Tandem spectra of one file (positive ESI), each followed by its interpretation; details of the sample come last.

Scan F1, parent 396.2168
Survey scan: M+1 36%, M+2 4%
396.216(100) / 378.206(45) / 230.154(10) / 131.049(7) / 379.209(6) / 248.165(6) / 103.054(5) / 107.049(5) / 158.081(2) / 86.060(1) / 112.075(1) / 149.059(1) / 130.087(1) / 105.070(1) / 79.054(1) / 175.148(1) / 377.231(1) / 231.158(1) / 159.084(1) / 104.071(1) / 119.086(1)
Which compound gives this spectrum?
Tentative composition C24H30NO4+. It comes off at 3.5 min. CE 30.
Fragment ions: m/z 396.216 C24H30NO4+ precursor; m/z 378.206 C24H28NO3+ (H2O lost); m/z 248.165 C15H22NO2+; m/z 230.154 C15H20NO+; m/z 158.081 C7H12NO3+; m/z 131.049 C9H7O+; m/z 107.049 C7H7O+; m/z 103.054 C8H7+

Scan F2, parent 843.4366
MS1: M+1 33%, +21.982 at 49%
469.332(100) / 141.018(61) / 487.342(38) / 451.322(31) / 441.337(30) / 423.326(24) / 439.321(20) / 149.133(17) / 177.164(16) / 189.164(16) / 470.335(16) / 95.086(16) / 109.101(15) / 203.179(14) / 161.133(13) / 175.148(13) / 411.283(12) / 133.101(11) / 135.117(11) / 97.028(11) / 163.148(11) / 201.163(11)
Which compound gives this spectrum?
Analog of Hexopyranose, 1-O-[(3beta,5xi,9xi)-3-(hexopyranuronosyloxy)-23,24-dihydroxy-28-oxoolean-12-en-28-yl]- (CC1(C)CCC2(C(=O)OC3OC(CO)C(O)C(O)C3O)CCC3(C)C(=CCC4C5(C)CCC(OC6OC(C(=O)O)C(O)C(O)C6O)C(CO)(CO)C5CCC43C)C2C1); mass difference +15.9949, +O. So [M+H]+ of C42H66O17. Treat the relationship as a lead only. It comes off at 3.7 min. CE 30.
Fragment ions: m/z 487.342 C30H47O5+; m/z 469.332 C30H45O4+; m/z 451.322 C30H43O3+; m/z 441.337 C29H45O3+; m/z 439.321 C29H43O3+; m/z 423.326 C29H43O2+; m/z 203.179 C15H23+; m/z 201.163 C15H21+; m/z 189.164 C14H21+; m/z 177.164 C13H21+; m/z 175.148 C13H19+; m/z 163.148 C12H19+; m/z 161.133 C12H17+; m/z 149.133 C11H17+; m/z 141.018 C6H5O4+; m/z 135.117 C10H15+; m/z 133.101 C10H13+; m/z 109.101 C8H13+; m/z 95.086 C7H11+

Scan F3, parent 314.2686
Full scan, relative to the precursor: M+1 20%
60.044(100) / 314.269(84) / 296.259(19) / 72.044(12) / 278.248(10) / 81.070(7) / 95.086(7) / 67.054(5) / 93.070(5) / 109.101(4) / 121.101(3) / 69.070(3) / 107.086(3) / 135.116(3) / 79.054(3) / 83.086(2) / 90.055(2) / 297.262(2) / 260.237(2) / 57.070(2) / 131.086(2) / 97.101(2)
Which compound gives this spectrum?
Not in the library, but it fragments like 3-hydroxyhexadecanoyl glycine (CCCCCCCCCCCCCC(O)CC(=O)NCC(=O)O) offset by -15.9949 = -O. Formula C18H35NO3, [M+H]+. Probably one oxygen fewer (a deoxy form); the site is not known. Treat the relationship as a lead only. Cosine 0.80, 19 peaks. It comes off at 3.6 min. CE 30.
Fragment ions: m/z 314.269 C18H36NO3+ precursor; m/z 296.259 C18H34NO2+ (H2O lost); m/z 135.116 C10H15+; m/z 121.101 C9H13+; m/z 109.101 C8H13+; m/z 107.086 C8H11+; m/z 97.101 C7H13+; m/z 95.086 C7H11+; m/z 93.070 C7H9+; m/z 83.086 C6H11+; m/z 81.070 C6H9+; m/z 79.054 C6H7+; m/z 69.070 C5H9+; m/z 67.054 C5H7+; m/z 60.044 C2H6NO+; m/z 57.070 C4H9+

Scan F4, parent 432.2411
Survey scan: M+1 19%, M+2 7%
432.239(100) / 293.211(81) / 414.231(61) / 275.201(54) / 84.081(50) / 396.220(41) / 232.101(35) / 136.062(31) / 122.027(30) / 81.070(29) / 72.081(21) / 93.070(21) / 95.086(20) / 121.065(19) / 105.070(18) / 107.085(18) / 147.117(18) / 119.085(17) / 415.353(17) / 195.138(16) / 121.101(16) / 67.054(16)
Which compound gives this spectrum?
Tentative composition C21H38NO6S+. This ion alone may not settle the call. It comes off at 3.6 min. CE 30.
Fragment ions: m/z 432.239 C21H38NO6S+ precursor; m/z 414.231 C21H36NO5S+ (H2O lost); m/z 396.220 C21H34NO4S+ (2 H2O lost); m/z 293.211 C18H29O3+; m/z 275.201 C18H27O2+; m/z 232.101 C10H18NO3S+; m/z 195.138 C12H19O2+; m/z 147.117 C11H15+; m/z 122.027 C3H8NO2S+; m/z 121.101 C9H13+; m/z 121.065 C8H9O+; m/z 119.085 C9H11+; m/z 107.085 C8H11+; m/z 105.070 C8H9+; m/z 95.086 C7H11+; m/z 93.070 C7H9+; m/z 84.081 C5H10N+; m/z 81.070 C6H9+; m/z 72.081 C4H10N+; m/z 67.054 C5H7+

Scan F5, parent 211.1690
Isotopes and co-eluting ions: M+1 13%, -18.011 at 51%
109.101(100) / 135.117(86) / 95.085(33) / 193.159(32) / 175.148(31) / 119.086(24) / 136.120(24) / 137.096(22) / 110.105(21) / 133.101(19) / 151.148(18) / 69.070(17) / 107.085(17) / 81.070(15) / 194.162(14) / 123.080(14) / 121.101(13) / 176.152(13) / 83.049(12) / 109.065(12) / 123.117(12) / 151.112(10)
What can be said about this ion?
Ion formula C13H23O2+; adduct and structure open. It comes off at 3.4 min. CE 30.
Fragment ions: m/z 193.159 C13H21O+ (H2O lost); m/z 175.148 C13H19+ (2 H2O lost); m/z 151.148 C11H19+ (C2H4O2 lost); m/z 151.112 C10H15O+ (C3H8O lost); m/z 137.096 C9H13O+ (C4H10O lost); m/z 135.117 C10H15+ (C3H8O2 lost); m/z 133.101 C10H13+ (C3H10O2 lost); m/z 123.117 C9H15+ (C4H8O2 lost); m/z 123.080 C8H11O+ (C5H12O lost); m/z 121.101 C9H13+ (C4H10O2 lost); m/z 109.101 C8H13+; m/z 109.065 C7H9O+; m/z 107.085 C8H11+; m/z 95.085 C7H11+; m/z 83.049 C5H7O+; m/z 81.070 C6H9+; m/z 69.070 C5H9+

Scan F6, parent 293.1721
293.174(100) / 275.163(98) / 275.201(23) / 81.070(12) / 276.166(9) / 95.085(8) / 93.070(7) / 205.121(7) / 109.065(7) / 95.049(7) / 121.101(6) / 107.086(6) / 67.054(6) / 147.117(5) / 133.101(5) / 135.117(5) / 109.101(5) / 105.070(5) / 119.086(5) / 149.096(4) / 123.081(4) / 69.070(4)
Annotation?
Likely formula C15H26O4 ([M+Na]+, ion C15H26NaO4+). It comes off at 3.5 min. CE 30.
Fragment ions: m/z 293.174 C15H26NaO4+ precursor; m/z 275.163 C15H24NaO3+ (H2O lost); m/z 205.121 C11H18NaO2+ (C4H8O2 lost); m/z 149.096 C10H13O+; m/z 147.117 C11H15+; m/z 135.117 C10H15+; m/z 133.101 C10H13+; m/z 123.081 C8H11O+; m/z 121.101 C9H13+; m/z 119.086 C9H11+; m/z 109.101 C8H13+; m/z 109.065 C7H9O+; m/z 107.086 C8H11+; m/z 105.070 C8H9+; m/z 95.085 C7H11+; m/z 95.049 C6H7O+; m/z 93.070 C7H9+; m/z 81.070 C6H9+; m/z 69.070 C5H9+; m/z 67.054 C5H7+

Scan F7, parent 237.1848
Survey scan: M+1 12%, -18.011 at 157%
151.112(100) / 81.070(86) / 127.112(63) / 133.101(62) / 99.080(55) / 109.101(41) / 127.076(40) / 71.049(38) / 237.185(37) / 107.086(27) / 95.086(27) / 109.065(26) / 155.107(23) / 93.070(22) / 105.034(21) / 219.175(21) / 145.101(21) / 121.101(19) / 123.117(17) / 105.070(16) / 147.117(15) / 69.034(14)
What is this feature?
Ion formula C15H25O2+; adduct and structure open. It comes off at 3.6 min. CE 30.
Fragment ions: m/z 237.185 C15H25O2+ precursor; m/z 219.175 C15H23O+ (H2O lost); m/z 155.107 C9H15O2+ (C6H10 lost); m/z 151.112 C10H15O+ (C5H10O lost); m/z 147.117 C11H15+ (C4H10O2 lost); m/z 133.101 C10H13+; m/z 127.112 C8H15O+; m/z 127.076 C7H11O2+; m/z 123.117 C9H15+; m/z 121.101 C9H13+; m/z 109.101 C8H13+; m/z 109.065 C7H9O+; m/z 107.086 C8H11+; m/z 105.070 C8H9+; m/z 105.034 C7H5O+; m/z 99.080 C6H11O+; m/z 95.086 C7H11+; m/z 93.070 C7H9+; m/z 81.070 C6H9+; m/z 71.049 C4H7O+; m/z 69.034 C4H5O+

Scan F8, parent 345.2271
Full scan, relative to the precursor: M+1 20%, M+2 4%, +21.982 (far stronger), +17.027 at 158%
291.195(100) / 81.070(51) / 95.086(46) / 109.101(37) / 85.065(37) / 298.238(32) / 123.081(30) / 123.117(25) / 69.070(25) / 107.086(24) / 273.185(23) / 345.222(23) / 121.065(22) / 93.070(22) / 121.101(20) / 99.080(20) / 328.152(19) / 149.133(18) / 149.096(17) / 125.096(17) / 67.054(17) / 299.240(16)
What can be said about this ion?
Likely formula C18H32O6 ([M+H]+, ion C18H33O6+). It comes off at 3.5 min. CE 30.
Fragment ions: m/z 291.195 C18H27O3+ (3 H2O lost); m/z 273.185 C18H25O2+ (H8O4 lost); m/z 149.133 C11H17+; m/z 149.096 C10H13O+; m/z 125.096 C8H13O+; m/z 123.117 C9H15+; m/z 123.081 C8H11O+; m/z 121.101 C9H13+; m/z 121.065 C8H9O+; m/z 109.101 C8H13+; m/z 107.086 C8H11+; m/z 99.080 C6H11O+; m/z 95.086 C7H11+; m/z 93.070 C7H9+; m/z 85.065 C5H9O+; m/z 81.070 C6H9+; m/z 69.070 C5H9+; m/z 67.054 C5H7+

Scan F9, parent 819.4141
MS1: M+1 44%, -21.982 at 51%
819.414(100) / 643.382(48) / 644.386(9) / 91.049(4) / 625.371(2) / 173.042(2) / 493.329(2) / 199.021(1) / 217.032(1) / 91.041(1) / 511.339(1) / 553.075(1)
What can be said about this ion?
Likely formula C41H64O15 ([M+Na]+, ion C41H64NaO15+). It comes off at 3.5 min. CE 30.
Fragment ions: m/z 819.414 C41H64NaO15+ precursor; m/z 643.382 C35H56NaO9+

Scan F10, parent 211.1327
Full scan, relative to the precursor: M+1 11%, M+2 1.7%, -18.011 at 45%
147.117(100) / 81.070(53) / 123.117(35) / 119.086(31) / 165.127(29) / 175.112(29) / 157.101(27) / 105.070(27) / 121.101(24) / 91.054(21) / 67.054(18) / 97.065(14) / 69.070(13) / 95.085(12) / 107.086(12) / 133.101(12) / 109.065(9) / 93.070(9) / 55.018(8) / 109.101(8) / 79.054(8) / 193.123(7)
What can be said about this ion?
Ion formula C12H19O3+; adduct and structure open. It comes off at 3.5 min. CE 30.
Fragment ions: m/z 193.123 C12H17O2+ (H2O lost); m/z 175.112 C12H15O+ (2 H2O lost); m/z 165.127 C11H17O+ (CH2O2 lost); m/z 157.101 C12H13+ (3 H2O lost); m/z 147.117 C11H15+ (CH2O2 + H2O lost); m/z 133.101 C10H13+ (C2H6O3 lost); m/z 123.117 C9H15+ (C3H4O3 lost); m/z 121.101 C9H13+ (C3H6O3 lost); m/z 119.086 C9H11+ (C3H8O3 lost); m/z 109.101 C8H13+; m/z 109.065 C7H9O+; m/z 107.086 C8H11+; m/z 105.070 C8H9+; m/z 97.065 C6H9O+; m/z 95.085 C7H11+; m/z 93.070 C7H9+; m/z 91.054 C7H7+; m/z 81.070 C6H9+; m/z 79.054 C6H7+; m/z 69.070 C5H9+; m/z 67.054 C5H7+; m/z 55.018 C3H3O+

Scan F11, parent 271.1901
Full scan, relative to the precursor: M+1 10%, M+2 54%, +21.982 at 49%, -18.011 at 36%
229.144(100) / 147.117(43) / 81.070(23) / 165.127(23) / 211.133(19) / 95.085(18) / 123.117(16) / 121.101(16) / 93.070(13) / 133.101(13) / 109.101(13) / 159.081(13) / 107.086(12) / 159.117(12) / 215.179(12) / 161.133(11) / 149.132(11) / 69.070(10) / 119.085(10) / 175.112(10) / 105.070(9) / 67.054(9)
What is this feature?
Likely formula C15H26O4 ([M+H]+, ion C15H27O4+). It comes off at 3.5 min. CE 30.
Fragment ions: m/z 229.144 C12H21O4+ (C3H6 lost); m/z 211.133 C12H19O3+ (C3H8O lost); m/z 175.112 C12H15O+ (C3H12O3 lost); m/z 165.127 C11H17O+; m/z 161.133 C12H17+; m/z 159.117 C12H15+; m/z 149.132 C11H17+; m/z 147.117 C11H15+; m/z 133.101 C10H13+; m/z 123.117 C9H15+; m/z 121.101 C9H13+; m/z 119.085 C9H11+; m/z 109.101 C8H13+; m/z 107.086 C8H11+; m/z 105.070 C8H9+; m/z 95.085 C7H11+; m/z 93.070 C7H9+; m/z 81.070 C6H9+; m/z 69.070 C5H9+; m/z 67.054 C5H7+

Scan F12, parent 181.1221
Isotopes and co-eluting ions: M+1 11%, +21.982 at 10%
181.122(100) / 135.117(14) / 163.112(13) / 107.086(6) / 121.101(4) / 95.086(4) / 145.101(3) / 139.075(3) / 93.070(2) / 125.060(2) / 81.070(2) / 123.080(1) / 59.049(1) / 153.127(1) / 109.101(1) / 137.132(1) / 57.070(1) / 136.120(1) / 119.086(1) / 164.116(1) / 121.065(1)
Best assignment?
[M+H]+, C11H16O2, C1CC(C)(C)C2=CC(=O)OC2(C)C1, Dihydroactinidiolide [level 2]. (Benzofurans). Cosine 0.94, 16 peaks. It comes off at 3.7 min. CE 30.
Fragment ions: m/z 181.122 C11H17O2+ precursor; m/z 163.112 C11H15O+ (H2O lost); m/z 153.127 C10H17O+ (CO lost); m/z 145.101 C11H13+ (2 H2O lost); m/z 139.075 C8H11O2+ (C3H6 lost); m/z 137.132 C10H17+ (CO2 lost); m/z 135.117 C10H15+ (CH2O2 lost); m/z 125.060 C7H9O2+ (C4H8 lost); m/z 123.080 C8H11O+ (C3H6O lost); m/z 121.101 C9H13+ (C2H4O2 lost); m/z 119.086 C9H11+ (C2H6O2 lost); m/z 109.101 C8H13+ (C3H4O2 lost); m/z 107.086 C8H11+ (C3H6O2 lost); m/z 95.086 C7H11+ (C4H6O2 lost); m/z 93.070 C7H9+ (C4H8O2 lost); m/z 81.070 C6H9+; m/z 59.049 C3H7O+

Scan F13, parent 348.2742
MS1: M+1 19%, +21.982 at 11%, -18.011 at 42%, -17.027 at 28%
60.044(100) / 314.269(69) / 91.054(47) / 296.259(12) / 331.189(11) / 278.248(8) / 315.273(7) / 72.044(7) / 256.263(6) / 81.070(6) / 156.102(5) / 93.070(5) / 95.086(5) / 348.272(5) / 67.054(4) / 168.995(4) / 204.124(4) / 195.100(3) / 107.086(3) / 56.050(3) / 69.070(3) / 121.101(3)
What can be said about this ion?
Likely formula C18H37NO5 ([M+H]+, ion C18H38NO5+). It comes off at 3.7 min. CE 30.
Fragment ions: m/z 348.272 C18H38NO5+ precursor; m/z 256.263 C16H34NO+ (C2H4O4 lost); m/z 156.102 C8H14NO2+; m/z 95.086 C7H11+; m/z 93.070 C7H9+; m/z 91.054 C7H7+; m/z 81.070 C6H9+; m/z 72.044 C3H6NO+; m/z 67.054 C5H7+; m/z 60.044 C2H6NO+

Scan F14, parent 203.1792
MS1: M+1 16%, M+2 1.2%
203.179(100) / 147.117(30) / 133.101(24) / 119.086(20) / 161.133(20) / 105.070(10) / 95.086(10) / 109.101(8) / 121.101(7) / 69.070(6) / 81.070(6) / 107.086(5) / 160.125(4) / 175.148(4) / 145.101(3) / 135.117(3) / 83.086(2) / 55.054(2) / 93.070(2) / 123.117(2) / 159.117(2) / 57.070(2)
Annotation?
Ion formula C15H23+; adduct and structure open. It comes off at 3.6 min. CE 30.
Fragment ions: m/z 203.179 C15H23+ precursor; m/z 175.148 C13H19+ (C2H4 lost); m/z 161.133 C12H17+ (C3H6 lost); m/z 160.125 C12H16+•; m/z 159.117 C12H15+ (C3H8 lost); m/z 147.117 C11H15+ (C4H8 lost); m/z 145.101 C11H13+ (C4H10 lost); m/z 135.117 C10H15+ (C5H8 lost); m/z 133.101 C10H13+ (C5H10 lost); m/z 123.117 C9H15+ (C6H8 lost); m/z 121.101 C9H13+ (C6H10 lost); m/z 119.086 C9H11+ (C6H12 lost); m/z 109.101 C8H13+ (C7H10 lost); m/z 107.086 C8H11+ (C7H12 lost); m/z 105.070 C8H9+ (C7H14 lost); m/z 95.086 C7H11+; m/z 93.070 C7H9+; m/z 83.086 C6H11+; m/z 81.070 C6H9+; m/z 69.070 C5H9+; m/z 57.070 C4H9+; m/z 55.054 C4H7+

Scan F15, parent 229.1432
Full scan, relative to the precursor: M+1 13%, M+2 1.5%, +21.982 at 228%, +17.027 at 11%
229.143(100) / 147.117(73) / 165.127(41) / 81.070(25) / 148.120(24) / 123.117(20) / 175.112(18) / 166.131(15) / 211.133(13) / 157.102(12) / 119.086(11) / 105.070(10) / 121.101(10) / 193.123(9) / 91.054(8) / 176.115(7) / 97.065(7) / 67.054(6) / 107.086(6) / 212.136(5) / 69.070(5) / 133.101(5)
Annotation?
Ion formula C12H21O4+; adduct and structure open. Possibly an in-source product of F11. It comes off at 3.5 min. CE 30.
Fragment ions: m/z 229.143 C12H21O4+ precursor; m/z 211.133 C12H19O3+ (H2O lost); m/z 193.123 C12H17O2+ (2 H2O lost); m/z 175.112 C12H15O+ (3 H2O lost); m/z 165.127 C11H17O+ (CH2O2 + H2O lost); m/z 157.102 C12H13+ (H8O4 lost); m/z 147.117 C11H15+ (CH6O4 lost); m/z 133.101 C10H13+ (C2H8O4 lost); m/z 123.117 C9H15+; m/z 121.101 C9H13+; m/z 119.086 C9H11+; m/z 107.086 C8H11+; m/z 105.070 C8H9+; m/z 97.065 C6H9O+; m/z 91.054 C7H7+; m/z 81.070 C6H9+; m/z 69.070 C5H9+; m/z 67.054 C5H7+

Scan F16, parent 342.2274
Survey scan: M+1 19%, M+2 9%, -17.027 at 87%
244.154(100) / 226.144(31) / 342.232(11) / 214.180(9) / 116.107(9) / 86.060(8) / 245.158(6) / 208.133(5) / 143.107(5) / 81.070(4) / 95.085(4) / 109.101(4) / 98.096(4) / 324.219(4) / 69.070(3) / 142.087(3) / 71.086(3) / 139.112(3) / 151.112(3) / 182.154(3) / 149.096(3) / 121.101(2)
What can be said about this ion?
Tentative composition C18H32NO5+. It comes off at 3.6 min. CE 30.
Fragment ions: m/z 244.154 C12H22NO4+ (C6H10O lost); m/z 226.144 C12H20NO3+; m/z 214.180 C12H24NO2+; m/z 208.133 C12H18NO2+; m/z 143.107 C8H15O2+; m/z 116.107 C6H14NO+; m/z 86.060 C4H8NO+; m/z 81.070 C6H9+

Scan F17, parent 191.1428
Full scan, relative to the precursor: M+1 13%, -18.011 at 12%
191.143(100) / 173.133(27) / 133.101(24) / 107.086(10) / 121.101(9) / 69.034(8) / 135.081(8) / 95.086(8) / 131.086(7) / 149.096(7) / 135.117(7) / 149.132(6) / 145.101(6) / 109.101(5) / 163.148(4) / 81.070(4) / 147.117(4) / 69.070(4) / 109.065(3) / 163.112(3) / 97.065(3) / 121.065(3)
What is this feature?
Ion formula C13H19O+; adduct and structure open. It comes off at 3.5 min. CE 30.
Fragment ions: m/z 191.143 C13H19O+ precursor; m/z 173.133 C13H17+ (H2O lost); m/z 163.148 C12H19+ (CO lost); m/z 163.112 C11H15O+ (C2H4 lost); m/z 149.132 C11H17+ (C2H2O lost); m/z 149.096 C10H13O+ (C3H6 lost); m/z 147.117 C11H15+ (C2H4O lost); m/z 145.101 C11H13+ (C2H6O lost); m/z 135.117 C10H15+ (C3H4O lost); m/z 135.081 C9H11O+ (C4H8 lost); m/z 133.101 C10H13+ (C3H6O lost); m/z 131.086 C10H11+ (C3H8O lost); m/z 121.101 C9H13+ (C4H6O lost); m/z 121.065 C8H9O+ (C5H10 lost); m/z 109.101 C8H13+ (C5H6O lost); m/z 109.065 C7H9O+ (C6H10 lost); m/z 107.086 C8H11+ (C5H8O lost); m/z 97.065 C6H9O+ (C7H10 lost); m/z 95.086 C7H11+ (C6H8O lost); m/z 81.070 C6H9+; m/z 69.070 C5H9+; m/z 69.034 C4H5O+

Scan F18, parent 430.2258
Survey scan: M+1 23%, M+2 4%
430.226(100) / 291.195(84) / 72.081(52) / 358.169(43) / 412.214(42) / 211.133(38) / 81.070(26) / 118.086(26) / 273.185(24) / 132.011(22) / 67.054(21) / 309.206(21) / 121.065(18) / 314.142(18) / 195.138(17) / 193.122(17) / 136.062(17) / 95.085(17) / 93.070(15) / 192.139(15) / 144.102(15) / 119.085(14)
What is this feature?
Formula only (level 4): ion C21H36NO6S+; adduct uncertain. It comes off at 3.5 min. CE 30.
Fragment ions: m/z 430.226 C21H36NO6S+ precursor; m/z 412.214 C21H34NO5S+ (H2O lost); m/z 358.169 C17H28NO5S+ (C4H8O lost); m/z 314.142 C15H24NO4S+; m/z 309.206 C18H29O4+; m/z 291.195 C18H27O3+; m/z 273.185 C18H25O2+; m/z 211.133 C12H19O3+; m/z 195.138 C12H19O2+; m/z 193.122 C12H17O2+; m/z 192.139 C12H18NO+; m/z 144.102 C7H14NO2+; m/z 132.011 C4H6NO2S+; m/z 121.065 C8H9O+; m/z 119.085 C9H11+; m/z 118.086 C5H12NO2+; m/z 95.085 C7H11+; m/z 93.070 C7H9+; m/z 81.070 C6H9+; m/z 72.081 C4H10N+; m/z 67.054 C5H7+

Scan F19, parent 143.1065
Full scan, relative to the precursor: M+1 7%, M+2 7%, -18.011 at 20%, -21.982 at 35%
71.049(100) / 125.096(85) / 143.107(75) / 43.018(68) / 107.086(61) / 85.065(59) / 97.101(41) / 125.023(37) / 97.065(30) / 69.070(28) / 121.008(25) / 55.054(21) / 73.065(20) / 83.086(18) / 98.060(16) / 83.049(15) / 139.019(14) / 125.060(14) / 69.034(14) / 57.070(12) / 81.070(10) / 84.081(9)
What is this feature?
Ion formula C8H15O2+; adduct and structure open. It comes off at 3.6 min. CE 30.
Fragment ions: m/z 143.107 C8H15O2+ precursor; m/z 125.096 C8H13O+ (H2O lost); m/z 107.086 C8H11+ (2 H2O lost); m/z 97.101 C7H13+ (CH2O2 lost); m/z 97.065 C6H9O+ (C2H6O lost); m/z 85.065 C5H9O+ (C3H6O lost); m/z 83.086 C6H11+ (C2H4O2 lost); m/z 83.049 C5H7O+ (C3H8O lost); m/z 81.070 C6H9+ (C2H6O2 lost); m/z 73.065 C4H9O+ (C4H6O lost); m/z 71.049 C4H7O+ (C4H8O lost); m/z 69.070 C5H9+ (C3H6O2 lost); m/z 69.034 C4H5O+ (C4H10O lost); m/z 57.070 C4H9+ (C4H6O2 lost); m/z 55.054 C4H7+ (C4H8O2 lost); m/z 43.018 C2H3O+

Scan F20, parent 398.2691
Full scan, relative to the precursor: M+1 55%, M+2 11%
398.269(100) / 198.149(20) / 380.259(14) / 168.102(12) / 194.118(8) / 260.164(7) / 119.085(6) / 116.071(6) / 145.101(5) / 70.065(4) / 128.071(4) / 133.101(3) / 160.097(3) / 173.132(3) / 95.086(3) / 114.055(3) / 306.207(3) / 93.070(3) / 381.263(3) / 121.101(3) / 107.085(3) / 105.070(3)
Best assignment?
Ion formula C25H36NO3+; adduct and structure open. It comes off at 3.5 min. CE 30.
Fragment ions: m/z 398.269 C25H36NO3+ precursor; m/z 380.259 C25H34NO2+ (H2O lost); m/z 306.207 C18H28NO3+ (C7H8 lost); m/z 260.164 C16H22NO2+; m/z 198.149 C11H20NO2+; m/z 194.118 C11H16NO2+; m/z 173.132 C13H17+; m/z 168.102 C9H14NO2+; m/z 160.097 C7H14NO3+; m/z 145.101 C11H13+; m/z 133.101 C10H13+; m/z 128.071 C6H10NO2+; m/z 121.101 C9H13+; m/z 119.085 C9H11+; m/z 116.071 C5H10NO2+; m/z 114.055 C5H8NO2+; m/z 107.085 C8H11+; m/z 105.070 C8H9+; m/z 95.086 C7H11+; m/z 93.070 C7H9+; m/z 70.065 C4H8N+

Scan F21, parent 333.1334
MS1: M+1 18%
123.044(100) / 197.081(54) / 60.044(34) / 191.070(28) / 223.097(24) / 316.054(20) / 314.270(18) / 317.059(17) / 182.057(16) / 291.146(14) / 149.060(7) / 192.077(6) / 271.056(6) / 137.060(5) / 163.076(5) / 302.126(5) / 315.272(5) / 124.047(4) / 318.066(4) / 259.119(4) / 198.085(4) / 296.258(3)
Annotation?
Likely formula C18H20O6 ([M+H]+, ion C18H21O6+). Likely class: Isoflavonoids. It comes off at 3.6 min. CE 30.
Chance of each structure for C18H20O6 [M+H]+: 5'-Hydroxy-3'-methoxysativan, COc1c(O)cc(C2COc3cc(O)ccc3C2)c(OC)c1OC 0.09; Lonchocarpan, COc1cc(O)c(OC)c(OC)c1C1COc2cc(O)ccc2C1 0.08; COc1cc(C2COc3cc(O)ccc3C2)c(O)c(OC)c1OC 0.06; COc1cc(O)c(C2COc3cc(O)ccc3C2)c(OC)c1OC (in silico) 0.04; none of these 0.73
Fragment ions: m/z 223.097 C12H15O4+; m/z 197.081 C10H13O4+; m/z 191.070 C11H11O3+; m/z 182.057 C9H10O4+•; m/z 163.076 C10H11O2+; m/z 149.060 C9H9O2+; m/z 137.060 C8H9O2+; m/z 123.044 C7H7O2+

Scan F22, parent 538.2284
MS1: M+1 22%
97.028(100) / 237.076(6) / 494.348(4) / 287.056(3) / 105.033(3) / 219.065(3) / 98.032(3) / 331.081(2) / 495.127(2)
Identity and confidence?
Likely formula C26H32O11 ([M+NH4]+, ion C26H36NO11+). Likely class: Organooxygen compounds. It comes off at 3.6 min. CE 30.
Chance of each structure for C26H32O11 [M+NH4]+: O=C(OCC1(O)COC(OC2C(OCCc3ccccc3)OC(CO)C(O)C2O)C1O)c1ccccc1 (in silico) 0.07; O=C(OCC1(O)COC(OCC2OC(OCCc3ccccc3)C(O)C(O)C2O)C1O)c1ccccc1 (in silico) 0.04; none of these 0.89
Fragment ions: m/z 237.076 C12H13O5+; m/z 97.028 C5H5O2+

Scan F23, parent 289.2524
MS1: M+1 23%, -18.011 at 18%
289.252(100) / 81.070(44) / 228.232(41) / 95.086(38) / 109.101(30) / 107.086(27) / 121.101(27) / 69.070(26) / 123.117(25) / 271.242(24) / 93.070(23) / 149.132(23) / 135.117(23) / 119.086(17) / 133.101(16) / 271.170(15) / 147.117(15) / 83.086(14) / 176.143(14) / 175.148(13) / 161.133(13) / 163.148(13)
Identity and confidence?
Ion formula C20H33O+; adduct and structure open. It comes off at 3.6 min. CE 30.
Fragment ions: m/z 289.252 C20H33O+ precursor; m/z 271.242 C20H31+ (H2O lost); m/z 175.148 C13H19+; m/z 163.148 C12H19+; m/z 161.133 C12H17+; m/z 149.132 C11H17+; m/z 147.117 C11H15+; m/z 135.117 C10H15+; m/z 133.101 C10H13+; m/z 123.117 C9H15+; m/z 121.101 C9H13+; m/z 119.086 C9H11+; m/z 109.101 C8H13+; m/z 107.086 C8H11+; m/z 95.086 C7H11+; m/z 93.070 C7H9+; m/z 83.086 C6H11+; m/z 81.070 C6H9+; m/z 69.070 C5H9+

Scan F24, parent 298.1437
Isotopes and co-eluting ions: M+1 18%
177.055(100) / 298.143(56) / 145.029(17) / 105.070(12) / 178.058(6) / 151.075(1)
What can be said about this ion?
Ion formula C18H20NO3+; adduct and structure open. Likely class: Cinnamic acids and derivatives. It comes off at 3.6 min. CE 30.
Fragment ions: m/z 298.143 C18H20NO3+ precursor; m/z 177.055 C10H9O3+; m/z 145.029 C9H5O2+; m/z 105.070 C8H9+

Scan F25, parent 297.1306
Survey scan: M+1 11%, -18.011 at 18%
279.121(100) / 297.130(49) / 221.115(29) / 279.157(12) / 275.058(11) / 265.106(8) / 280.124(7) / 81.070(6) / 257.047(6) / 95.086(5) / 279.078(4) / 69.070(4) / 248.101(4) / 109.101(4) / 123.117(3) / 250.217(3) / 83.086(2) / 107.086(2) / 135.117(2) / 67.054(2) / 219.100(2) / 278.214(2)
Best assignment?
Likely formula C13H22O6 ([M+Na]+, ion C13H22NaO6+). It comes off at 3.5 min. CE 30.
Fragment ions: m/z 297.130 C13H22NaO6+ precursor; m/z 279.121 C13H20NaO5+ (H2O lost); m/z 265.106 C12H18NaO5+ (CH4O lost); m/z 221.115 C11H18NaO3+ (C2H4O3 lost); m/z 95.086 C7H11+; m/z 81.070 C6H9+; m/z 69.070 C5H9+

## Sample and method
Sample origin: Medicago sativa (alfalfa silage)
Acquired on: Thermo Orbitrap Exploris 120
Treatment: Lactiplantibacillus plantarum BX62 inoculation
Method: positive mode
Material: alfalfa silage
Sample metadata: chromatography: Reversed phase; Phenomenex Kinetex HILIC (50 x 2.1 mm, 2.6 μm); sample source: BX62 Silage; factor: BX62 inoculation
Dataset: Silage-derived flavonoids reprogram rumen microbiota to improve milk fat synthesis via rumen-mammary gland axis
